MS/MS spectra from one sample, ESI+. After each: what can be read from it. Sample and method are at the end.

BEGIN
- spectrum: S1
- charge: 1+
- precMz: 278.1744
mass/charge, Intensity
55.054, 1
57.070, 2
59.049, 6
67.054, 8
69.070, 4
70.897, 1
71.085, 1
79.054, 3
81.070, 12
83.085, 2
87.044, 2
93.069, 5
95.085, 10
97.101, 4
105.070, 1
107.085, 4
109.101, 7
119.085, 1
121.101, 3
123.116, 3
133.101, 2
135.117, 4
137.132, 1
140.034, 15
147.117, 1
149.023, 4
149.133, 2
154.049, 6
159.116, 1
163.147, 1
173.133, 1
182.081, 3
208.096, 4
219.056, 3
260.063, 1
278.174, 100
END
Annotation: Ion C16H24NO3+, likely [M+H]+ of C16H23NO3; structure open. Eluted at 713 s.
Peak assignments: 55.054: C4H7+ | 57.070: C4H9+ | 59.049: C3H7O+ | 67.054: C5H7+ | 69.070: C5H9+ | 71.085: C5H11+ | 79.054: C6H7+ (loss of C10H17NO3) | 81.070: C6H9+ (loss of C10H15NO3) | 83.085: C6H11+ (loss of C10H13NO3) | 87.044: C4H7O2+ (loss of C12H17NO) | 93.069: C7H9+ (loss of C9H15NO3) | 95.085: C7H11+ (loss of C9H13NO3) | 97.101: C7H13+ (loss of C9H11NO3) | 105.070: C8H9+ (loss of C8H15NO3) | 107.085: C8H11+ (loss of C8H13NO3) | 109.101: C8H13+ (loss of C8H11NO3) | 119.085: C9H11+ (loss of C7H13NO3) | 135.117: C10H15+ (loss of C6H9NO3) | 137.132: C10H17+ (loss of C6H7NO3) | 140.034: C6H6NO3+ (loss of C10H18) | 147.117: C11H15+ (loss of C5H9NO3) | 149.023: C8H5O3+ (loss of C8H19N) | 149.133: C11H17+ (loss of C5H7NO3) | 154.049: C7H8NO3+ (loss of C9H16) | 159.116: C12H15+ (loss of C4H9NO3) | 163.147: C12H19+ (loss of C4H5NO3) | 173.133: C13H17+ (loss of C3H7NO3) | 182.081: C9H12NO3+ (loss of C7H12) | 208.096: C11H14NO3+ (loss of C5H10) | 278.174: C16H24NO3+ (precursor)
Chance of each structure for C16H23NO3 [M+H]+: 0.18 Cordypyridone B, C=CC1(C)CC(C)CC(C)C1c1c(O)ccn(O)c1=O | 0.08 CC1CC(C)C2c3c(ccn(O)c3=O)OC(C)C2(C)C1 | 0.04 Asperpyridone A, COn1ccc2c(c1=O)C1C(C)CC(C)CC1C(C)O2 | 0.04 Hypocrellutin A, CC1CC(C)C2c3c(ccn(O)c3=O)OC(C)(C1)C2C | 0.03 Methyl pyridoxatin, C=CC1CC(C)CC(C)C1c1c(O)ccn(OC)c1=O | 0.63 not listed

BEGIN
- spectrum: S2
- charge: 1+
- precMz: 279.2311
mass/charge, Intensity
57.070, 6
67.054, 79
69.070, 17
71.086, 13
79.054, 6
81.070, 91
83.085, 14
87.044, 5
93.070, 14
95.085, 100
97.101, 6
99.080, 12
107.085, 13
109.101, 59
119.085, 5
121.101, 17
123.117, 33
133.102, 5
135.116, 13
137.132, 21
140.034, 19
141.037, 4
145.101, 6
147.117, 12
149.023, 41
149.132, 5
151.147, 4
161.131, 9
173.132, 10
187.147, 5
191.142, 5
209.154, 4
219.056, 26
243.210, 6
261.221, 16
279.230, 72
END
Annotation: Ion formula C18H31O2+; adduct and structure open. Likely class: Fatty Acyls. May be an in-source fragment. Eluted at 713 s.
Peak assignments: 57.070: C4H9+ | 67.054: C5H7+ | 69.070: C5H9+ | 71.086: C5H11+ | 79.054: C6H7+ | 81.070: C6H9+ (loss of C12H22O2) | 83.085: C6H11+ (loss of C12H20O2) | 87.044: C4H7O2+ (loss of C14H24) | 93.070: C7H9+ (loss of C11H22O2) | 95.085: C7H11+ (loss of C11H20O2) | 97.101: C7H13+ (loss of C11H18O2) | 99.080: C6H11O+ (loss of C12H20O) | 107.085: C8H11+ (loss of C10H20O2) | 109.101: C8H13+ (loss of C10H18O2) | 119.085: C9H11+ (loss of C9H20O2) | 135.116: C10H15+ (loss of C8H16O2) | 137.132: C10H17+ (loss of C8H14O2) | 145.101: C11H13+ (loss of C7H18O2) | 147.117: C11H15+ (loss of C7H16O2) | 149.132: C11H17+ (loss of C7H14O2) | 151.147: C11H19+ (loss of C7H12O2) | 209.154: C13H21O2+ (loss of C5H10) | 243.210: C18H27+ (loss of 2 H2O) | 261.221: C18H29O+ (loss of H2O) | 279.230: C18H31O2+ (precursor)

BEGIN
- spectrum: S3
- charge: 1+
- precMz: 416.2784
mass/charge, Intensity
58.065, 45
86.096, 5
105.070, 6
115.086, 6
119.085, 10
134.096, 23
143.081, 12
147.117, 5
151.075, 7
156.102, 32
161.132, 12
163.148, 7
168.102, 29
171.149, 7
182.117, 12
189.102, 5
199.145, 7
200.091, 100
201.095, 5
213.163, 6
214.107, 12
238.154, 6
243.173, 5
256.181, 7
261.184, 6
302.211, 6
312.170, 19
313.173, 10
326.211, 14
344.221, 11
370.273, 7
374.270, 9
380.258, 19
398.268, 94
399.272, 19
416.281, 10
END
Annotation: Ion C25H38NO4+, likely [M+H]+ of C25H37NO4; structure open. Eluted at 713 s.
Peak assignments: 58.065: C3H8N+ | 86.096: C5H12N+ | 105.070: C8H9+ | 119.085: C9H11+ | 134.096: C9H12N+ | 147.117: C11H15+ | 151.075: C9H11O2+ | 156.102: C8H14NO2+ | 161.132: C12H17+ | 163.148: C12H19+ | 168.102: C9H14NO2+ | 182.117: C10H16NO2+ | 200.091: C9H14NO4+ | 213.163: C16H21+ | 214.107: C10H16NO4+ | 243.173: C17H23O+ (loss of C8H15NO3) | 261.184: C17H25O2+ (loss of C8H13NO2) | 302.211: C19H28NO2+ (loss of C6H10O2) | 326.211: C21H28NO2+ (loss of C4H10O2) | 344.221: C21H30NO3+ (loss of C4H8O) | 370.273: C24H36NO2+ (loss of CH2O2) | 380.258: C25H34NO2+ (loss of 2 H2O) | 398.268: C25H36NO3+ (loss of H2O) | 416.281: C25H38NO4+ (precursor)
Chance of each structure for C25H37NO4 [M+H]+: 0.27 CC1CC(C)C2C(C=CC(C3(C)OC3C)C2C(=O)C2=C(O)C(C(C)C)N(C)C2=O)C1 | 0.73 not listed

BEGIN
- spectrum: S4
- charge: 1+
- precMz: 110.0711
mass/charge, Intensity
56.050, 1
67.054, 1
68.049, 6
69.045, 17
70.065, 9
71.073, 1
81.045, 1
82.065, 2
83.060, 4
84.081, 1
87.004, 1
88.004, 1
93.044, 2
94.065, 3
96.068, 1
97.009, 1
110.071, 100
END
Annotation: Ion formula C5H8N3+; adduct and structure open. Eluted at 714 s.
Peak assignments: 56.050: C3H6N+ (loss of C2H2N2) | 68.049: C4H6N+ (loss of CH2N2) | 69.045: C3H5N2+ (loss of C2H3N) | 70.065: C4H8N+ (loss of CN2) | 81.045: C4H5N2+ (loss of CH3N) | 83.060: C4H7N2+ (loss of HCN) | 93.044: C5H5N2+ (loss of NH3) | 110.071: C5H8N3+ (precursor)

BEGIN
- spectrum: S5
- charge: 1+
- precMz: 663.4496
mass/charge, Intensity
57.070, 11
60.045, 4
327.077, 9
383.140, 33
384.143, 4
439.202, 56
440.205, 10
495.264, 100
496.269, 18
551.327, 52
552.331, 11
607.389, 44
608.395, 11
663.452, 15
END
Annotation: C42H63O4P, seen as [M+H]+. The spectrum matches Tris(2,4-di-tert-butylphenyl)phosphate, CC(C)(C)c1ccc(OP(=O)(Oc2ccc(C(C)(C)C)cc2C(C)(C)C)Oc2ccc(C(C)(C)C)cc2C(C)(C)C)c(C(C)(C)C)c1 (MSI level 2). Isomers are not excluded. Belongs to Organic acids and derivatives > Organic phosphoric acids and derivatives. Eluted at 716 s.
Peak assignments: 327.077: C18H16O4P+ | 383.140: C22H24O4P+ | 439.202: C26H32O4P+ | 495.264: C30H40O4P+ (loss of C12H24) | 551.327: C34H48O4P+ (loss of C8H16) | 607.389: C38H56O4P+ (loss of C4H8) | 663.452: C42H64O4P+ (precursor)

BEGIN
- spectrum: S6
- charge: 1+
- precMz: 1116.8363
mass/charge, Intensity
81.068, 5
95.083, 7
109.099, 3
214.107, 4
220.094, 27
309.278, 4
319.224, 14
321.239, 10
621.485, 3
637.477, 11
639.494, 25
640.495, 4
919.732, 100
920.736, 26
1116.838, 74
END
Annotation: No annotation. Eluted at 716 s.

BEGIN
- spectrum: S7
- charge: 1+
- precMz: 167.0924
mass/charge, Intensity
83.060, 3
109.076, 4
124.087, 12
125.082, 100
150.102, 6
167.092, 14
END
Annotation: Ion C7H11N4O+, likely [M+H]+ of C7H10N4O; structure open. Likely class: Organonitrogen compounds. Eluted at 717 s.
Peak assignments: 124.087: C6H10N3+ (loss of HNCO) | 125.082: C5H9N4+ (loss of C2H2O) | 167.092: C7H11N4O+ (precursor)
Chance of each structure for C7H10N4O [M+H]+: 0.06 CC(=O)Nc1nc(C)nc(C)n1 (in silico) | 0.05 CC(=O)Nc1nnc(C)c(C)n1 (in silico) | 0.04 N-[6-(methylamino)pyrimidin-4-yl]acetamide, CNc1cc(NC(C)=O)ncn1 | 0.85 not listed

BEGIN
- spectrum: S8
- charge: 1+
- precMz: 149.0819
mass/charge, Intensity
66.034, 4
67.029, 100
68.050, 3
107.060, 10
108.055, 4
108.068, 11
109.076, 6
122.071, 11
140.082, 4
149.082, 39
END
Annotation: Ion formula C7H9N4+; adduct and structure open. Eluted at 717 s.
Peak assignments: 66.034: C4H4N+ (loss of C3H5N3) | 67.029: C3H3N2+ (loss of C4H6N2) | 107.060: C6H7N2+ (loss of CH2N2) | 108.068: C6H8N2+• | 109.076: C6H9N2+ (loss of CN2) | 122.071: C6H8N3+ (loss of HCN) | 149.082: C7H9N4+ (precursor)

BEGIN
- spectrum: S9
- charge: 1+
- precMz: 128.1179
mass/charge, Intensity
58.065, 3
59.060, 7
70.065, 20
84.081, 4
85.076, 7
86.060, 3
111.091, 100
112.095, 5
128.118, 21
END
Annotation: Ion formula C6H14N3+; adduct and structure open. Eluted at 717 s.
Peak assignments: 59.060: C2H7N2+ (loss of C4H7N) | 70.065: C4H8N+ (loss of C2H6N2) | 85.076: C4H9N2+ (loss of C2H5N) | 111.091: C6H11N2+ (loss of NH3) | 128.118: C6H14N3+ (precursor)
Chance of each structure for C6H13N3 [M+H]+: 0.10 2-(2-methyl-4,5-dihydroimidazol-1-yl)ethanamine, CC1=NCCN1CCN | 0.90 not listed

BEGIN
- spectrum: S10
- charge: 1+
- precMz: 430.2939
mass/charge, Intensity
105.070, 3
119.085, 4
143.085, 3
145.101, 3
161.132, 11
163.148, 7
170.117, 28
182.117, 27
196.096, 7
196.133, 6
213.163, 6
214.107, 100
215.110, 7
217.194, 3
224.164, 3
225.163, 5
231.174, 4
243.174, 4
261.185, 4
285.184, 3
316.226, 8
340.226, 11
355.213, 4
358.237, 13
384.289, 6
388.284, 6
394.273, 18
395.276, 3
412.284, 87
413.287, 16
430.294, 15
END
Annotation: [M+H]+ of C26H39NO4; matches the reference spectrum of CCC(C)c1c(O)c(C(=O)C2C3C(C)CC(C)CC3C=CC2C2(C)OC2C)c(O)n1C. Eluted at 718 s.
Peak assignments: 105.070: C8H9+ | 119.085: C9H11+ | 143.085: C11H11+ | 145.101: C11H13+ | 161.132: C12H17+ | 163.148: C12H19+ | 170.117: C9H16NO2+ from *c1c(O)c(C(C)CC)n(C)c1O | 182.117: C10H16NO2+ | 196.096: C10H14NO3+ from *C(=O)c1c(O)c(C(C)CC)n(C)c1O | 196.133: C11H18NO2+ | 213.163: C16H21+ | 214.107: C10H16NO4+ | 217.194: C16H25+ | 224.164: C13H22NO2+ | 225.163: C17H21+ | 231.174: C16H23O+ (loss of C10H17NO3) | 243.174: C17H23O+ (loss of C9H17NO3) | 261.185: C17H25O2+ from *C(=O)C1C2C(C)CC(C)CC2C=CC1C1(C)OC1C | 285.184: C19H25O2+ (loss of C7H15NO2) | 316.226: C20H30NO2+ (loss of C6H10O2) | 340.226: C22H30NO2+ (loss of C4H10O2) | 358.237: C22H32NO3+ from *C1C=CC2CC(C)CC(C)C2C1C(=O)c1c(O)c(C(C)CC)n(C)c1O | 384.289: C25H38NO2+ (loss of CH2O2) | 388.284: C24H38NO3+ (loss of C2H2O) | 394.273: C26H36NO2+ (loss of 2 H2O) | 412.284: C26H38NO3+ (loss of H2O) | 430.294: C26H40NO4+ (precursor)

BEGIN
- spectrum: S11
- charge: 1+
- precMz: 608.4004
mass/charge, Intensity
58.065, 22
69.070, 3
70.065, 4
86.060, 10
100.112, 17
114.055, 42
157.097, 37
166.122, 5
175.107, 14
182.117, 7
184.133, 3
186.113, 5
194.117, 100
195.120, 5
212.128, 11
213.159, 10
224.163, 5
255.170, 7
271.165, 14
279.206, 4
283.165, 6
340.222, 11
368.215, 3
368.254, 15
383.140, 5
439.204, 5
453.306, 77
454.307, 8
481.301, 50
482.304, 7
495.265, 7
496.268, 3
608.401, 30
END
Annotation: Ion C31H54N5O7+, likely [M+H]+ of C31H53N5O7; structure open. Likely class: Peptidomimetics. Eluted at 719 s.
Peak assignments: 58.065: C3H8N+ | 70.065: C4H8N+ | 86.060: C4H8NO+ | 100.112: C6H14N+ | 114.055: C5H8NO2+ | 157.097: C7H13N2O2+ | 166.122: C10H16NO+ | 175.107: C7H15N2O3+ | 182.117: C10H16NO2+ | 186.113: C9H16NO3+ | 194.117: C11H16NO2+ | 212.128: C11H18NO3+ | 213.159: C11H21N2O2+ | 224.163: C13H22NO2+ | 255.170: C13H23N2O3+ | 271.165: C13H23N2O4+ | 279.206: C16H27N2O2+ | 283.165: C14H23N2O4+ | 340.222: C17H30N3O4+ | 368.254: C19H34N3O4+ | 453.306: C23H41N4O5+ (loss of C8H13NO2) | 481.301: C24H41N4O6+ (loss of C7H13NO) | 608.401: C31H54N5O7+ (precursor)
Chance of each structure for C31H53N5O7 [M+H]+: 0.07 CCC(C)C1NC(=O)C2CCCN2C(=O)C(C(C)CC)OC(=O)CCNC(=O)C(C)N(C)C(=O)C(C(C)CC)N(C)C1=O | 0.06 CCC(C)C1N=C(O)C2CCCN2C(=O)C(CC(C)C)OC(=O)CCN=C(O)C(C)N(C)C(=O)C(C(C)CC)N(C)C1=O | 0.87 not listed

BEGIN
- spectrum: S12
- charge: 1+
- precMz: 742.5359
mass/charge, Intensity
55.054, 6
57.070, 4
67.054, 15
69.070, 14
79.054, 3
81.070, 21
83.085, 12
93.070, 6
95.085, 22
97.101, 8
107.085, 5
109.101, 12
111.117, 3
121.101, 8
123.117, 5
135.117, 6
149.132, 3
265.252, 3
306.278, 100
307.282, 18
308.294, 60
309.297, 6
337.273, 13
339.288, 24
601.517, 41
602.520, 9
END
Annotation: PE 36:3, C41H76NO8P, [M+H]+; phosphatidylethanolamine by its class-specific fragments. Eluted at 720 s.
Peak assignments: 55.054: C4H7+ | 57.070: C4H9+ | 67.054: C5H7+ | 69.070: C5H9+ | 81.070: C6H9+ | 83.085: C6H11+ | 93.070: C7H9+ | 95.085: C7H11+ | 97.101: C7H13+ | 107.085: C8H11+ | 109.101: C8H13+ | 135.117: C10H15+ | 306.278: C20H36NO+ | 308.294: C20H38NO+ | 337.273: C21H37O3+ | 339.288: C21H39O3+ | 601.517: C39H69O4+ (loss of C2H8NO4P)

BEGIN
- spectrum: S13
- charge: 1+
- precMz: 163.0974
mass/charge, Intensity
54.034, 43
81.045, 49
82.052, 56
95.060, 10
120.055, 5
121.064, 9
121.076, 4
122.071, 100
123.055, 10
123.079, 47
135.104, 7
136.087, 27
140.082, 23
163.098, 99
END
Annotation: Ion formula C8H11N4+; adduct and structure open. Eluted at 720 s.
Peak assignments: 54.034: C3H4N+ (loss of C5H7N3) | 81.045: C4H5N2+ (loss of C4H6N2) | 95.060: C5H7N2+ (loss of C3H4N2) | 120.055: C6H6N3+ (loss of C2H5N) | 121.076: C7H9N2+ (loss of CH2N2) | 122.071: C6H8N3+ (loss of C2H3N) | 123.079: C6H9N3+• | 136.087: C7H10N3+ (loss of HCN) | 163.098: C8H11N4+ (precursor)

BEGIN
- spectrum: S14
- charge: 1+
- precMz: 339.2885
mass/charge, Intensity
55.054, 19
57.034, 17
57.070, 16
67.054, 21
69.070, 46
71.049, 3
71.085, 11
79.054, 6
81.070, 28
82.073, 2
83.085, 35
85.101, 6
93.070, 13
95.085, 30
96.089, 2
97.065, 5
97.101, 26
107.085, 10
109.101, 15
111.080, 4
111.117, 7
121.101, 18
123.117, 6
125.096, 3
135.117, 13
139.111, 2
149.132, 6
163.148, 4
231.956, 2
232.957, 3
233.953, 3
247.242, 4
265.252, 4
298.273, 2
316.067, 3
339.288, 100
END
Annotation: Ion formula C21H39O3+; adduct and structure open. Likely class: Glycerolipids. Eluted at 723 s.
Peak assignments: 55.054: C4H7+ | 57.034: C3H5O+ | 57.070: C4H9+ | 67.054: C5H7+ | 69.070: C5H9+ | 71.049: C4H7O+ | 71.085: C5H11+ | 79.054: C6H7+ | 81.070: C6H9+ | 83.085: C6H11+ | 85.101: C6H13+ | 93.070: C7H9+ | 95.085: C7H11+ | 97.065: C6H9O+ | 97.101: C7H13+ | 107.085: C8H11+ | 109.101: C8H13+ | 111.080: C7H11O+ | 111.117: C8H15+ | 125.096: C8H13O+ | 135.117: C10H15+ | 139.111: C9H15O+ | 149.132: C11H17+ (loss of C10H22O3) | 163.148: C12H19+ (loss of C9H20O3) | 247.242: C18H31+ (loss of C3H8O3) | 265.252: C18H33O+ (loss of C3H6O2) | 339.288: C21H39O3+ (precursor)

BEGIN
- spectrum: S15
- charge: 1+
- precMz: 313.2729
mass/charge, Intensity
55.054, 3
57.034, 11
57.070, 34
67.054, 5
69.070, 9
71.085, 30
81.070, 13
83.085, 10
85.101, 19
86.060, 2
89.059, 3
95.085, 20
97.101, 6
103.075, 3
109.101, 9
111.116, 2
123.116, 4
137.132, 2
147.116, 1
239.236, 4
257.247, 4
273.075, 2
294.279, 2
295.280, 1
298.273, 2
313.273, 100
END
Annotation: Ion formula C19H37O3+; adduct and structure open. Likely class: Glycerolipids. Eluted at 723 s.
Peak assignments: 55.054: C4H7+ | 57.034: C3H5O+ | 57.070: C4H9+ | 67.054: C5H7+ | 69.070: C5H9+ | 71.085: C5H11+ | 81.070: C6H9+ | 83.085: C6H11+ | 85.101: C6H13+ | 95.085: C7H11+ | 97.101: C7H13+ | 103.075: C5H11O2+ | 109.101: C8H13+ | 111.116: C8H15+ | 137.132: C10H17+ (loss of C9H20O3) | 239.236: C16H31O+ (loss of C3H6O2) | 257.247: C16H33O2+ (loss of C3H4O) | 313.273: C19H37O3+ (precursor)

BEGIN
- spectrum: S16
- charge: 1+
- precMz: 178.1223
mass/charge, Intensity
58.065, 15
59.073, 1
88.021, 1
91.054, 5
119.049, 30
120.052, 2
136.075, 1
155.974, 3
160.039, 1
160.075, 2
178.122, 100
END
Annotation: Ion formula C11H16NO+; adduct and structure open. Eluted at 724 s.
Peak assignments: 58.065: C3H8N+ (loss of C8H8O) | 91.054: C7H7+ (loss of C4H9NO) | 119.049: C8H7O+ (loss of C3H9N) | 178.122: C11H16NO+ (precursor)
Chance of each structure for C11H16NO [M]+: 0.10 (3-formylphenyl)methyl-trimethylazanium, C[N+](C)(C)Cc1cccc(C=O)c1 | 0.10 (2-formylphenyl)methyl-trimethylazanium, C[N+](C)(C)Cc1ccccc1C=O | 0.10 trimethyl(phenacyl)azanium, C[N+](C)(C)CC(=O)c1ccccc1 | 0.04 (4-formylphenyl)methyl-trimethylazanium, C[N+](C)(C)Cc1ccc(C=O)cc1 | 0.66 not listed

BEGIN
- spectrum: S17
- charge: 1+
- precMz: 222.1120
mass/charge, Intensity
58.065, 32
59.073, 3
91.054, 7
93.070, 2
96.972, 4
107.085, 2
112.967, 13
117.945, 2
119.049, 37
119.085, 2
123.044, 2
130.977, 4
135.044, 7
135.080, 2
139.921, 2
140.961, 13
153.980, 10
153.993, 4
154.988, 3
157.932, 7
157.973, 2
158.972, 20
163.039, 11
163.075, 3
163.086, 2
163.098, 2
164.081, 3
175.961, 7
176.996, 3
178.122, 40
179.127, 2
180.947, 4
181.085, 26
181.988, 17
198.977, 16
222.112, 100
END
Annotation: Ion formula C12H16NO3+; adduct and structure open. Eluted at 727 s.
Peak assignments: 58.065: C3H8N+ (loss of C9H8O3) | 91.054: C7H7+ (loss of C5H9NO3) | 93.070: C7H9+ (loss of C5H7NO3) | 107.085: C8H11+ (loss of C4H5NO3) | 119.049: C8H7O+ (loss of C4H9NO2) | 119.085: C9H11+ (loss of C3H5NO3) | 123.044: C7H7O2+ (loss of C5H9NO) | 135.044: C8H7O2+ (loss of C4H9NO) | 135.080: C9H11O+ (loss of C3H5NO2) | 163.039: C9H7O3+ (loss of C3H9N) | 163.075: C10H11O2+ (loss of C2H5NO) | 178.122: C11H16NO+ (loss of CO2) | 181.085: C10H13O3+ (loss of C2H3N) | 222.112: C12H16NO3+ (precursor)

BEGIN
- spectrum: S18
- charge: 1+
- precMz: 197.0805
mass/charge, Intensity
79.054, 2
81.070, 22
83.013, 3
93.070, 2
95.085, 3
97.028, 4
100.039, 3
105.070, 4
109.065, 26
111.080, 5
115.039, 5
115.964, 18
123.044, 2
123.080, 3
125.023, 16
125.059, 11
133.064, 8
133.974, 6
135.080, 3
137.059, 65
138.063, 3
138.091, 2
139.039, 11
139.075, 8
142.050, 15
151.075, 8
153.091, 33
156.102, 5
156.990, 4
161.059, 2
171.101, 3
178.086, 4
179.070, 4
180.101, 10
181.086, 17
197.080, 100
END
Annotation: Ion C10H13O4+, likely [M+H]+ of C10H12O4; structure open. Eluted at 729 s.
Peak assignments: 81.070: C6H9+ (loss of C4H4O4) | 95.085: C7H11+ (loss of C3H2O4) | 97.028: C5H5O2+ (loss of C5H8O2) | 105.070: C8H9+ (loss of C2H4O4) | 109.065: C7H9O+ (loss of C3H4O3) | 111.080: C7H11O+ (loss of C3H2O3) | 115.039: C5H7O3+ (loss of C5H6O) | 125.023: C6H5O3+ (loss of C4H8O) | 125.059: C7H9O2+ (loss of C3H4O2) | 133.064: C9H9O+ (loss of CH2O2 + H2O) | 135.080: C9H11O+ (loss of CH2O3) | 137.059: C8H9O2+ (loss of C2H4O2) | 139.039: C7H7O3+ (loss of C3H6O) | 139.075: C8H11O2+ (loss of C2H2O2) | 151.075: C9H11O2+ (loss of CH2O2) | 153.091: C9H13O2+ (loss of CO2) | 179.070: C10H11O3+ (loss of H2O) | 197.080: C10H13O4+ (precursor)

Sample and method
Source: Alternaria
MS platform: Q Exactive
Study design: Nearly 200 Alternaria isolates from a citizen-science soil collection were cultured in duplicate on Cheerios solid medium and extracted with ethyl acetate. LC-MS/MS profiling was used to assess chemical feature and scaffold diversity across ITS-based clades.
Time: 3 weeks
Material: fungal culture extract
Extract: ethyl acetate
Method: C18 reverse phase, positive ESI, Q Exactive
Study: Chemical and Genetic Fungal Diversity
MassIVE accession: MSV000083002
